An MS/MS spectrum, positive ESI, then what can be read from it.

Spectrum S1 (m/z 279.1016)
top (above 70% of base peak): 195.0806 [C14H11O+ (C4H4O2 lost)] 223.0754 [C15H11O2+ (C3H4O lost)]. high (30-70%): 80.9476 149.0233 [C8H5O3+ (C10H10 lost)] 167.0852 [C13H11+ (C5H4O3 lost)]. mid (10-30%): 183.7925 185.8810. low (below 10%): 202.0777.
Annotation?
Ion formula probably C18H15O3+. Confidence 0.57. It comes off at 890 s.

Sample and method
Mass spectrometer: Orbitrap ID-X
Run type: pooled QC
Method: reverse phase, positive mode, MS/MS without DDA, Orbitrap ID-X
Dataset: Komagataella phaffii lipids RP IDX
